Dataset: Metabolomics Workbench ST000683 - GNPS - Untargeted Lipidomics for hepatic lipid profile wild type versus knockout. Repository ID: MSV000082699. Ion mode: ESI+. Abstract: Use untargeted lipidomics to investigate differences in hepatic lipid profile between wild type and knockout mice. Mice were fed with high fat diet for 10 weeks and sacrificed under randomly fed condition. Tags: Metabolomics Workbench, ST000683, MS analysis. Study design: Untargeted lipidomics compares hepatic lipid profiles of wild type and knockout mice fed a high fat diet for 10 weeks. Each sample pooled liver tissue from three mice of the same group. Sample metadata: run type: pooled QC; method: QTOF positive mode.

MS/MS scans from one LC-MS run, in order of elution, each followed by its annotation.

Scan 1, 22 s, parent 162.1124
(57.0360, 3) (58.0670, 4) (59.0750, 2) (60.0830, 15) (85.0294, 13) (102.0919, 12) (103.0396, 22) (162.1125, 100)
Ion formula C7H16NO3+; adduct and structure open. Likely class: Organonitrogen compounds. (p = 1.00).
Peaks: m/z 85.0294 C4H5O2+ (C3H11NO lost); m/z 102.0919 C5H12NO+ (C2H4O2 lost); m/z 103.0396 C4H7O3+ (C3H9N lost); m/z 162.1125 C7H16NO3+ (precursor)

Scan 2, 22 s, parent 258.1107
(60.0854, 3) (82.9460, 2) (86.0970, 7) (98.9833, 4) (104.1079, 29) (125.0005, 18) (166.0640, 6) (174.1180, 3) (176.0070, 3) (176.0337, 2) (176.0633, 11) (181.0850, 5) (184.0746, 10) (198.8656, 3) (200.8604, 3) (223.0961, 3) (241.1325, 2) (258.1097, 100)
Ion formula C8H21NO6P+; adduct and structure open. Likely class: Glycerophospholipids. (p = 0.99).
Peaks: m/z 86.0970 C5H12N+; m/z 98.9833 H4O4P+; m/z 104.1079 C5H14NO+; m/z 125.0005 C2H6O4P+; m/z 258.1097 C8H21NO6P+ (precursor)

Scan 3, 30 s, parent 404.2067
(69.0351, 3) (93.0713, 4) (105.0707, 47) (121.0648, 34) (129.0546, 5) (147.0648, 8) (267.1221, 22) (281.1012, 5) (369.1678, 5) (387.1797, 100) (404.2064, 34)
Ion C22H30NO6+, likely [M+NH4]+ of C22H26O6; structure open. (p = 0.99).
Possible structures for C22H26O6 [M+NH4]+ (probability): Cc1ccc(C2OC3COC(c4ccc(C)cc4)OC3C(C(O)CO)O2)cc1: 47%; Cc1cccc(C2OC3COC(c4cccc(C)c4)OC3C(C(O)CO)O2)c1: 6%; Cc1ccccc1C1OC2COC(c3ccccc3C)OC2C(C(O)CO)O1: 5%; Cc1ccc(C2OCC(C3OC(c4ccc(C)cc4)OC3C(O)CO)O2)cc1: 4%; not listed: 38%
Peaks: m/z 105.0707 C8H9+; m/z 121.0648 C8H9O+; m/z 129.0546 C6H9O3+; m/z 147.0648 C6H11O4+; m/z 267.1221 C14H19O5+; m/z 281.1012 C14H17O6+; m/z 369.1678 C22H25O5+ (H2O + NH3 lost); m/z 387.1797 C22H27O6+ (NH3 lost); m/z 404.2064 C22H30NO6+ (precursor)

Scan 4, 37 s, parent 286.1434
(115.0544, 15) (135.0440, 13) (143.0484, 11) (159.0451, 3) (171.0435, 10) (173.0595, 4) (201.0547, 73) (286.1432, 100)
Piperine, C17H19NO3, [M+H]+, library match (level 2). SMILES C(C=Cc1ccc2c(c1)OCO2)=CC(=O)N1CCCCC1. Compound class: Alkaloids and derivatives.
Peaks: m/z 115.0544 C9H7+; m/z 135.0440 C8H7O2+; m/z 143.0484 C10H7O+; m/z 171.0435 C11H7O2+; m/z 173.0595 C11H9O2+ (*C=CC=Cc1ccc2c(c1)OCO2); m/z 201.0547 C12H9O3+ (*C(=O)C=CC=Cc1ccc2c(c1)OCO2); m/z 286.1432 C17H20NO3+ (precursor)

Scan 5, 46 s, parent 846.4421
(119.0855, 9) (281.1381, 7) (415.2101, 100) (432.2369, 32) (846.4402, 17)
Unknown.

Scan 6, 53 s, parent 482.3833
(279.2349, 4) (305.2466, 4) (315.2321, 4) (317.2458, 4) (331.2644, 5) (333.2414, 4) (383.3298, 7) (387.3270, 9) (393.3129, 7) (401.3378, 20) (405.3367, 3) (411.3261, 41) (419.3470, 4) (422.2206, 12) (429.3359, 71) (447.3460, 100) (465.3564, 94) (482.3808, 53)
Ion C28H52NO5+, likely [M+NH4]+ of C28H48O5; structure open. (p = 0.84).
Peaks: m/z 305.2466 C20H33O2+; m/z 383.3298 C27H43O+ (CH9NO4 lost); m/z 387.3270 C26H43O2+ (C2H9NO3 lost); m/z 393.3129 C28H41O+ (H11NO4 lost); m/z 411.3261 C28H43O2+ (H9NO3 lost); m/z 429.3359 C28H45O3+ (2 H2O + NH3 lost); m/z 447.3460 C28H47O4+ (H2O + NH3 lost); m/z 465.3564 C28H49O5+ (NH3 lost); m/z 482.3808 C28H52NO5+ (precursor)

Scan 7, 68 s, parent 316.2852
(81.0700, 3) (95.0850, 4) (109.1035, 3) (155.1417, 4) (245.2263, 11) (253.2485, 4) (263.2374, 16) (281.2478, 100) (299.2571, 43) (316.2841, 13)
Ion C18H38NO3+, likely [M+NH4]+ of C18H34O3; structure open. Likely class: Fatty Acyls. (p = 0.98).
Possible structures for C18H34O3 [M+NH4]+ (probability): 10-Oxooctadecanoic acid, CCCCCCCCC(=O)CCCCCCCCC(=O)O: 19%; FA 18:1+1O, CCCCCCCCC1OC1CCCCCCCC(=O)O: 13%; 9-Oxooctadecanoic acid, CCCCCCCCCC(=O)CCCCCCCC(=O)O: 10%; 8-oxo-octadecanoic acid, CCCCCCCCCCC(=O)CCCCCCC(=O)O: 3%; 12-Oxooctadecanoic acid, CCCCCCC(=O)CCCCCCCCCCC(=O)O: 3%; not listed: 52%
Peaks: m/z 95.0850 C7H11+; m/z 245.2263 C18H29+ (H9NO3 lost); m/z 263.2374 C18H31O+ (2 H2O + NH3 lost); m/z 281.2478 C18H33O2+ (H2O + NH3 lost); m/z 299.2571 C18H35O3+ (NH3 lost); m/z 316.2841 C18H38NO3+ (precursor)

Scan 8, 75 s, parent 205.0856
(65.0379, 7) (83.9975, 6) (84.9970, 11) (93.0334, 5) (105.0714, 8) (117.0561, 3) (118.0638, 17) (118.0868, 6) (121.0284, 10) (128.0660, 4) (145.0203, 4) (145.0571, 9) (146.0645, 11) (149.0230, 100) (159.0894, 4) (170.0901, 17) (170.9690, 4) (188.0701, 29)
Ion formula C12H13O3+; adduct and structure open. Likely class: Benzene and substituted derivatives. (p = 0.99).
Possible structures for C12H14O4 [M+H-H2O]+ (probability): Monobutyl phthalate, CCCCOC(=O)c1ccccc1C(=O)O: 28%; not listed: 72%
Peaks: m/z 65.0379 C5H5+; m/z 93.0334 C6H5O+; m/z 121.0284 C7H5O2+ (C5H8O lost); m/z 149.0230 C8H5O3+ (C4H8 lost)

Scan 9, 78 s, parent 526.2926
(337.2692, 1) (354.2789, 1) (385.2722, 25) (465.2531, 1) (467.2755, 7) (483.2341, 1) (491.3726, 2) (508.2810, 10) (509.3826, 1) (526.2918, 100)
LPE 22:6, C27H44NO7P, [M+H]+; lysophosphatidylethanolamine by its class-specific fragments. Double-bond position and branching are not determined.
Peaks: m/z 508.2810 C27H43NO6P+ (H2O lost); m/z 526.2918 C27H45NO7P+ (precursor)

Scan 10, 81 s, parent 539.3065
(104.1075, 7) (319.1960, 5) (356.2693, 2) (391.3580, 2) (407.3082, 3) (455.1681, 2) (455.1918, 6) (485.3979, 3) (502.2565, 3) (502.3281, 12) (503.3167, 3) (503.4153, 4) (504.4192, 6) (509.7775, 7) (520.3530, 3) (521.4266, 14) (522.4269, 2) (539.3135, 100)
No confident match or formula.

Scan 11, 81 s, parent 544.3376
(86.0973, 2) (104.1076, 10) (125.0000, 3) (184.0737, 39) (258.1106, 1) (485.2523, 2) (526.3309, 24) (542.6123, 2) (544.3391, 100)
Lipid: LPC 20:4 (C28H50NO7P, [M+H]+).
Peaks: m/z 86.0973 C5H12N+; m/z 104.1076 C5H14NO+; m/z 125.0000 C2H6O4P+; m/z 184.0737 C5H15NO4P+; m/z 526.3309 C28H49NO6P+ (H2O lost); m/z 544.3391 C28H51NO7P+ (precursor)

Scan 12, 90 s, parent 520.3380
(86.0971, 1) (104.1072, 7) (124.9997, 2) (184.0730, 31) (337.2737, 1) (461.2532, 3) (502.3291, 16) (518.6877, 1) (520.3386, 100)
[M+H]+ of LPC 18:2, C26H50NO7P (rule-based lipid annotation).
Peaks: m/z 86.0971 C5H12N+; m/z 104.1072 C5H14NO+; m/z 124.9997 C2H6O4P+; m/z 184.0730 C5H15NO4P+; m/z 337.2737 C21H37O3+; m/z 502.3291 C26H49NO6P+ (H2O lost); m/z 520.3386 C26H51NO7P+ (precursor)

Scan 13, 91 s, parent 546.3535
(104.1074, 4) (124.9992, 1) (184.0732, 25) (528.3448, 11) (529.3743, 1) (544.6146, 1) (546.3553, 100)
Lipid: LPC 20:3 (C28H52NO7P, [M+H]+). The chain is known only by its carbons and double bonds.
Peaks: m/z 104.1074 C5H14NO+; m/z 124.9992 C2H6O4P+; m/z 184.0732 C5H15NO4P+; m/z 528.3448 C28H51NO6P+ (H2O lost); m/z 546.3553 C28H53NO7P+ (precursor)

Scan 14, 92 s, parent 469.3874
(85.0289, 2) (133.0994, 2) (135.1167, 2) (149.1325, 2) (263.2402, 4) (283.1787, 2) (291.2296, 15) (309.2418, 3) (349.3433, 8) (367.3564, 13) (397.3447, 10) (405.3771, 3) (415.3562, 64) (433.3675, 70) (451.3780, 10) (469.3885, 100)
Ion C28H53O5+, likely [M+H]+ of C28H52O5; structure open. (p = 0.87).
Peaks: m/z 309.2418 C19H33O3+; m/z 367.3564 C24H47O2+; m/z 397.3447 C28H45O+ (H8O4 lost); m/z 415.3562 C28H47O2+ (3 H2O lost); m/z 433.3675 C28H49O3+ (2 H2O lost); m/z 451.3780 C28H51O4+ (H2O lost); m/z 469.3885 C28H53O5+ (precursor)

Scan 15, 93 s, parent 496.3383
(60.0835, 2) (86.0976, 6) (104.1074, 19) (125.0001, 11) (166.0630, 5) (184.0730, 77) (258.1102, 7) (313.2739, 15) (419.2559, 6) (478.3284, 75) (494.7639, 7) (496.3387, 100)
[M+H]+ of LPC 16:0, C24H50NO7P (rule-based lipid annotation).
Peaks: m/z 104.1074 C5H14NO+; m/z 125.0001 C2H6O4P+; m/z 166.0630 C5H13NO3P+; m/z 184.0730 C5H15NO4P+; m/z 258.1102 C8H21NO6P+; m/z 313.2739 C19H37O3+; m/z 419.2559 C21H40O6P+ (C3H11NO lost); m/z 478.3284 C24H49NO6P+ (H2O lost); m/z 496.3387 C24H51NO7P+ (precursor)

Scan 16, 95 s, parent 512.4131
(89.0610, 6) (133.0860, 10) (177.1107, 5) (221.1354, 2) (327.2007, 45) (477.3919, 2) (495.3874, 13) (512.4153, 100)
Ion C26H58NO8+, likely [M+NH4]+ of C26H54O8; structure open. Likely class: Organooxygen compounds. (p = 0.97).
Possible structures for C26H54O8 [M+NH4]+ (probability): Dodecylheptaglycol, CCCCCCCCCCCCOCCOCCOCCOCCOCCOCCOCCO: 18%; CCCCCCCCCCC(C)OCCOCCOCCOCCOCCOCCOCCO (in silico): 7%; CCCCCCCC(CCCC)OCCOCCOCCOCCOCCOCCOCCO: 6%; not listed: 69%
Peaks: m/z 133.0860 C6H13O3+; m/z 327.2007 C14H31O8+; m/z 495.3874 C26H55O8+ (NH3 lost); m/z 512.4153 C26H58NO8+ (precursor)

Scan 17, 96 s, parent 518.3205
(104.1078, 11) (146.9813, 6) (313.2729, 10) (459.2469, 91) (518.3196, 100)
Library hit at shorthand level: LPC 16:0 | C24H50NO7P | [M+Na]+. Branching and the place of the chain on the backbone are not determined. Compound class: lysophosphatidylcholine.
Peaks: m/z 104.1078 C5H14NO+; m/z 146.9813 C2H5NaO4P+; m/z 313.2729 C19H37O3+; m/z 459.2469 C21H41NaO7P+ (C3H9N lost); m/z 518.3196 C24H50NNaO7P+ (precursor)

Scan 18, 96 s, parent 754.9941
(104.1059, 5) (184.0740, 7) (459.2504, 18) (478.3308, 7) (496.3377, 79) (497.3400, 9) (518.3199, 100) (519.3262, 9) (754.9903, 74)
No confident match or formula.

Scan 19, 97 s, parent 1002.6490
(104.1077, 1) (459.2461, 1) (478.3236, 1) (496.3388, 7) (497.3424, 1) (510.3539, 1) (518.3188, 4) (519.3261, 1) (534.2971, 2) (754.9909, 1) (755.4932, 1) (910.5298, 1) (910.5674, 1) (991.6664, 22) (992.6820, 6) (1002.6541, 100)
Unassigned.

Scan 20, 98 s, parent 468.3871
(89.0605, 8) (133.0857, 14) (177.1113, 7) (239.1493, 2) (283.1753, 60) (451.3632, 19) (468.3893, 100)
Ion C24H54NO7+, likely [M+NH4]+ of C24H50O7; structure open. Likely class: Organooxygen compounds. (p = 0.98).
Possible structures for C24H50O7 [M+NH4]+ (probability): Hexaethylene glycol monododecyl ether, CCCCCCCCCCCCOCCOCCOCCOCCOCCOCCO: 45%; CCCCCCCCCCC(C)OCCOCCOCCOCCOCCOCCO (in silico): 4%; CCCCCCCC(CCCC)OCCOCCOCCOCCOCCOCCO: 3%; not listed: 48%
Peaks: m/z 283.1753 C12H27O7+; m/z 451.3632 C24H51O7+ (NH3 lost); m/z 468.3893 C24H54NO7+ (precursor)

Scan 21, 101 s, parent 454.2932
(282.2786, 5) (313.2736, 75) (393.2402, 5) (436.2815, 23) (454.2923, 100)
LPE 16:0, C21H44NO7P, [M+H]+; lysophosphatidylethanolamine by its class-specific fragments.
Peaks: m/z 282.2786 C18H36NO+; m/z 313.2736 C19H37O3+; m/z 393.2402 C19H38O6P+ (C2H7NO lost); m/z 436.2815 C21H43NO6P+ (H2O lost); m/z 454.2923 C21H45NO7P+ (precursor)

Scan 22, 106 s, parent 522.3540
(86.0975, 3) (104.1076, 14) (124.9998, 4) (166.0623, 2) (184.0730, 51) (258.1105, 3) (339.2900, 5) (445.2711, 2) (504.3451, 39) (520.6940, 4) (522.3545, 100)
Level 3: LPC 18:1 | C26H52NO7P | [M+H]+.
Peaks: m/z 104.1076 C5H14NO+; m/z 124.9998 C2H6O4P+; m/z 184.0730 C5H15NO4P+; m/z 258.1105 C8H21NO6P+; m/z 339.2900 C21H39O3+; m/z 445.2711 C23H42O6P+ (C3H11NO lost); m/z 504.3451 C26H51NO6P+ (H2O lost); m/z 522.3545 C26H53NO7P+ (precursor)

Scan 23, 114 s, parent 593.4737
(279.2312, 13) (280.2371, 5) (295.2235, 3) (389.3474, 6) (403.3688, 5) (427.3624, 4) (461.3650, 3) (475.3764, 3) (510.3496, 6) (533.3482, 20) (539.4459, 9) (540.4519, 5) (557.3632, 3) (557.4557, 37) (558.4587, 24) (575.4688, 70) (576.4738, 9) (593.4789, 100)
Ion formula C36H65O6+; adduct and structure open. (p = 0.96).
Peaks: m/z 279.2312 C18H31O2+; m/z 461.3650 C29H49O4+; m/z 475.3764 C30H51O4+; m/z 539.4459 C36H59O3+ (3 H2O lost); m/z 557.4557 C36H61O4+ (2 H2O lost); m/z 575.4688 C36H63O5+ (H2O lost); m/z 593.4789 C36H65O6+ (precursor)

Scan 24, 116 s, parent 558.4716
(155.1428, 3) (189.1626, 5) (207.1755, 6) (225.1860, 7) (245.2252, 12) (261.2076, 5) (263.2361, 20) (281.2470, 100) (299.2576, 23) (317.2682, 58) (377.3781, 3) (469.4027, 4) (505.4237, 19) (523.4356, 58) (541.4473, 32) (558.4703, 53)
Tentative composition C32H64NO6+. (p = 0.89).
Peaks: m/z 207.1755 C14H23O+; m/z 225.1860 C14H25O2+; m/z 245.2252 C18H29+; m/z 261.2076 C14H29O4+; m/z 263.2361 C18H31O+; m/z 281.2470 C18H33O2+; m/z 299.2576 C18H35O3+; m/z 317.2682 C18H37O4+; m/z 505.4237 C32H57O4+ (2 H2O + NH3 lost); m/z 523.4356 C32H59O5+ (H2O + NH3 lost); m/z 541.4473 C32H61O6+ (NH3 lost); m/z 558.4703 C32H64NO6+ (precursor)

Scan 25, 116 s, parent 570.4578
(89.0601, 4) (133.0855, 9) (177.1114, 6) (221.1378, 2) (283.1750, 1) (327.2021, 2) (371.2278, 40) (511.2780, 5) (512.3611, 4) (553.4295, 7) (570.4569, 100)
Ion C29H64NO9+, likely [M+NH4]+ of C29H60O9; structure open. Likely class: Organooxygen compounds. (p = 0.96).
Possible structures for C29H60O9 [M+NH4]+ (probability): CCCCCCCCCCCC(C)OCCOCCOCCOCCOCCOCCOCCOCCO: 23%; CCCCCCCCCCCCCOCCOCCOCCOCCOCCOCCOCCOCCO: 6%; CCCCCCC(CCCCCC)OCCOCCOCCOCCOCCOCCOCCOCCO (in silico): 3%; not listed: 68%
Peaks: m/z 89.0601 C4H9O2+; m/z 133.0855 C6H13O3+; m/z 177.1114 C8H17O4+; m/z 327.2021 C14H31O8+; m/z 371.2278 C16H35O9+; m/z 553.4295 C29H61O9+ (NH3 lost); m/z 570.4569 C29H64NO9+ (precursor)

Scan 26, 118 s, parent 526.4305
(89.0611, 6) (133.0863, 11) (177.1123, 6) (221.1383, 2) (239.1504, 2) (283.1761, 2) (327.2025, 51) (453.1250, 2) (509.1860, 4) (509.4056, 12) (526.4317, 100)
Ion C27H60NO8+, likely [M+NH4]+ of C27H56O8; structure open. Likely class: Organooxygen compounds. (p = 0.92).
Peaks: m/z 327.2025 C14H31O8+; m/z 509.4056 C27H57O8+ (NH3 lost); m/z 526.4317 C27H60NO8+ (precursor)

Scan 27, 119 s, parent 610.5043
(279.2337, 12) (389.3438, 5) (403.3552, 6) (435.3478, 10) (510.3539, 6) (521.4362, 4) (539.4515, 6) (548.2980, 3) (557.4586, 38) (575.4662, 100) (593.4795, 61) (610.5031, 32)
Ion C36H68NO6+, likely [M+NH4]+ of C36H64O6; structure open. (p = 0.98).
Peaks: m/z 389.3438 C26H45O2+; m/z 403.3552 C27H47O2+; m/z 435.3478 C27H47O4+; m/z 557.4586 C36H61O4+ (2 H2O + NH3 lost); m/z 575.4662 C36H63O5+ (H2O + NH3 lost); m/z 593.4795 C36H65O6+ (NH3 lost); m/z 610.5031 C36H68NO6+ (precursor)

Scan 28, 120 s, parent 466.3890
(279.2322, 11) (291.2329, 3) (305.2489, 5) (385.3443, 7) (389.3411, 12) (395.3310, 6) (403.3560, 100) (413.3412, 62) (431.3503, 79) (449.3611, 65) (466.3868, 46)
Ion formula C28H52NO4+; adduct and structure open. Likely class: Fatty Acyls. (p = 1.00).
Peaks: m/z 279.2322 C18H31O2+; m/z 305.2489 C20H33O2+; m/z 385.3443 C27H45O+ (CH7NO3 lost); m/z 389.3411 C26H45O2+ (C2H7NO2 lost); m/z 395.3310 C28H43O+ (H9NO3 lost); m/z 403.3560 C27H47O2+ (CH5NO2 lost); m/z 413.3412 C28H45O2+ (2 H2O + NH3 lost); m/z 431.3503 C28H47O3+ (H2O + NH3 lost); m/z 449.3611 C28H49O4+ (NH3 lost); m/z 466.3868 C28H52NO4+ (precursor)

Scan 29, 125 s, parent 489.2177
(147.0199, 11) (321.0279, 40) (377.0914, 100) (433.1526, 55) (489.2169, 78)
Unknown.
